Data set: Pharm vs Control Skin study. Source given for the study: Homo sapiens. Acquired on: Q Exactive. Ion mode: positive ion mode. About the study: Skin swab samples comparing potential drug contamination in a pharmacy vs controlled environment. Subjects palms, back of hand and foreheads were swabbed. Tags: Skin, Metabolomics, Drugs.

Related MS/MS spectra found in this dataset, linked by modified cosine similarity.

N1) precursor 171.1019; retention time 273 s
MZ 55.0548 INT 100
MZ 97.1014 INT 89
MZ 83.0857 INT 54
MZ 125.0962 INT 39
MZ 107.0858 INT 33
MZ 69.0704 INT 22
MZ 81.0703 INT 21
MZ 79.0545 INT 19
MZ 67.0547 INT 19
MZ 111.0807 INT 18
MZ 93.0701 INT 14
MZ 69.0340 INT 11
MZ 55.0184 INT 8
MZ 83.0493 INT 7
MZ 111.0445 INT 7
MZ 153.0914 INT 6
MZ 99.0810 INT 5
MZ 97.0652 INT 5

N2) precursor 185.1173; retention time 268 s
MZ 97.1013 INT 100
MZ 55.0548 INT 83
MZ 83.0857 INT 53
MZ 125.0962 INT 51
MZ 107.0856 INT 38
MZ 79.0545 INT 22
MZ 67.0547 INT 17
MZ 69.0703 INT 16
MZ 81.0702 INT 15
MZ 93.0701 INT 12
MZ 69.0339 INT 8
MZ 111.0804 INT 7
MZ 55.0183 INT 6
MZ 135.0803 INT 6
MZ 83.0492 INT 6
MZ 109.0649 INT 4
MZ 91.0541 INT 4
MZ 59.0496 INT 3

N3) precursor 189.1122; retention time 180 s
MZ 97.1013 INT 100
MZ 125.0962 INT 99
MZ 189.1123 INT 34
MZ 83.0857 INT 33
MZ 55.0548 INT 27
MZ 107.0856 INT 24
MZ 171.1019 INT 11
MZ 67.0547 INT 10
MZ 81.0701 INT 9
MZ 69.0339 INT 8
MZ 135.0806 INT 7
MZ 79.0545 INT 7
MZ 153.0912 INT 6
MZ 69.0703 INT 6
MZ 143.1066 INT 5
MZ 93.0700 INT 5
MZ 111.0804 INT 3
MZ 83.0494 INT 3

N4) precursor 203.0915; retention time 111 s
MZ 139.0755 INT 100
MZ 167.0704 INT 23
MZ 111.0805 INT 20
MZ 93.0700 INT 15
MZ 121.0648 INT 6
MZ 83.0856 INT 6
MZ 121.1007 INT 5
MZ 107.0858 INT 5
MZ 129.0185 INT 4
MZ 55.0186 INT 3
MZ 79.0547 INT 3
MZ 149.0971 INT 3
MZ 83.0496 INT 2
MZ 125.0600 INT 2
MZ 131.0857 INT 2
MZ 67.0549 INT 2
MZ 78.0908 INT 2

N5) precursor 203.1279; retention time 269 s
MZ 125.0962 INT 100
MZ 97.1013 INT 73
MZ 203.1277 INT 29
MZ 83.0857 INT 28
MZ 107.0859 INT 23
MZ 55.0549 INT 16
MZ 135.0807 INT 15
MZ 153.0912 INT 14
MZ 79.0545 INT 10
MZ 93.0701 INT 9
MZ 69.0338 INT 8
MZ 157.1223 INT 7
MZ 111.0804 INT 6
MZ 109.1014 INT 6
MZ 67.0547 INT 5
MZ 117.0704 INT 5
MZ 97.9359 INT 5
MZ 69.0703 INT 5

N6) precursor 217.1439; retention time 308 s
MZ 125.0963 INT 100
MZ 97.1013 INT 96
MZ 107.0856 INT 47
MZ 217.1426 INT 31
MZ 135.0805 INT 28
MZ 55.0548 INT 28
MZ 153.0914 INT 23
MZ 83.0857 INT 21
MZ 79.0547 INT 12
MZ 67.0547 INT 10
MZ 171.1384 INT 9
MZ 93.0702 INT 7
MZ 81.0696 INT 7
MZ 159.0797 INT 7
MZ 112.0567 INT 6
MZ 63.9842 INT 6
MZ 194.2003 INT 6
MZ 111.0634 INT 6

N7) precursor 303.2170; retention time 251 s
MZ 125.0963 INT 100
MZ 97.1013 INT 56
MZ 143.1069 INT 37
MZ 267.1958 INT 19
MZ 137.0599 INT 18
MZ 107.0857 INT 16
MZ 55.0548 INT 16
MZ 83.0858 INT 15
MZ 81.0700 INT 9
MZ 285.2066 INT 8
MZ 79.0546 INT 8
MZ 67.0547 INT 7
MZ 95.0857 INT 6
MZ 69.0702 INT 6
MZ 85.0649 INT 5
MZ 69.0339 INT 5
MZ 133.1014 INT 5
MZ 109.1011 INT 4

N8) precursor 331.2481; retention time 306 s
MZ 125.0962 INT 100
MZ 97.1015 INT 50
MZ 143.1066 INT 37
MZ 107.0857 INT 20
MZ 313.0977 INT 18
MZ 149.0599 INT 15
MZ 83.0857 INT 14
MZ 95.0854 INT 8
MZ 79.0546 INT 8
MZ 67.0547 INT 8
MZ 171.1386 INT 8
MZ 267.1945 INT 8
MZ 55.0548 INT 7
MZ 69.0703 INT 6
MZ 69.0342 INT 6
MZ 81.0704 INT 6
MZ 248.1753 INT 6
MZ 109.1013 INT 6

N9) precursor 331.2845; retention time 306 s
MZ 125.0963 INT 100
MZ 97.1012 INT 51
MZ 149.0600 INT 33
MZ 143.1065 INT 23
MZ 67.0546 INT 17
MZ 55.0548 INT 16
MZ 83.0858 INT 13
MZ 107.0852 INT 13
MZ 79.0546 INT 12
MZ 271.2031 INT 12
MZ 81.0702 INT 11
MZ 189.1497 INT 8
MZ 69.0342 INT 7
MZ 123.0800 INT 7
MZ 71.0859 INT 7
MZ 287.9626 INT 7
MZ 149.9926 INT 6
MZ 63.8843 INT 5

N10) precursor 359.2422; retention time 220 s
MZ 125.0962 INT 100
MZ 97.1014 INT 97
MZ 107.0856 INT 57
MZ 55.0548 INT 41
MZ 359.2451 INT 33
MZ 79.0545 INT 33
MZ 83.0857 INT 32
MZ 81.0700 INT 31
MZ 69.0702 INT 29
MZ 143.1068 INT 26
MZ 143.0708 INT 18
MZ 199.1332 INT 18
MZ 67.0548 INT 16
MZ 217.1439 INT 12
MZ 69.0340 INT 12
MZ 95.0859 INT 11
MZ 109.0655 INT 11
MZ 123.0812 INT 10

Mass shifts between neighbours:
N3 to N5: +14.0157, +CH2
N3 to N6: +28.0317, +C2H4
N1 to N3: +18.0103, +H2O
N3 to N7: +114.1048, +C7H14O
N3 to N10: +170.1300, +C10H18O2
N3 to N9: +142.1723, +C10H22
N3 to N8: +142.1359, +C9H18O
N3 to N4: +13.9793, +O -H2
N1 to N2: +14.0154, +CH2

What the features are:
N3: The precursor loses H2O (water) to 171.1019. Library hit: Azelaic acid; C9H16O4; [M+H]+; O=C(O)CCCCCCCC(=O)O. Shorthand FA 9:1;O2. Regioisomers cannot be ruled out by MS2. Compound class: Fatty Acyls.
N5: Composition C10H19O4+; not identified further. Possibly formed in the source.
N6: Assigned ions: 135.0805 C9H11O+, 125.0963 C8H13O+, 107.0856 C8H11+, 97.1013 C7H13+. Composition C11H21O4+; not identified further. Possibly formed in the source. Estimated probability 1.00.
N1: Fragments: 125.0962 C8H13O+, 107.0858 C8H11+, 97.1014 C7H13+, 83.0857 C6H11+, 69.0704 C5H9+, 55.0548 C4H7+. Composition C9H15O3+; not identified further. Likely class: Lactones. Estimated probability 1.00.
N7: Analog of Dibutyl nonanedioate (CCCCOC(=O)CCCCCCCC(=O)OCCCC); mass difference +1.9793, +O -CH2. That gives C16H30O5 ([M+H]+). Treat the relationship as a lead only.
N10: Fragments: 125.0962 C8H13O+, 107.0856 C8H11+, 97.1014 C7H13+. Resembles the [M+H]+ spectrum of Dibutyl nonanedioate (CCCCOC(=O)CCCCCCCC(=O)OCCCC, m/z 301.2373); the precursor differs by +C2H2O2. That gives C19H34O6 ([M+H]+). The scaffold is a hypothesis.
N9: C19H39O4+; most likely C19H38O4 as [M+H]+. No structure assigned. Likely class: Fatty Acyls.
N8: C18H35O5+; most likely C18H34O5 as [M+H]+. No structure assigned. Likely class: Fatty Acyls.
N4: C9H15O5+; most likely C9H14O5 as [M+H]+. No structure assigned.
N2: Composition C10H17O3+; not identified further.
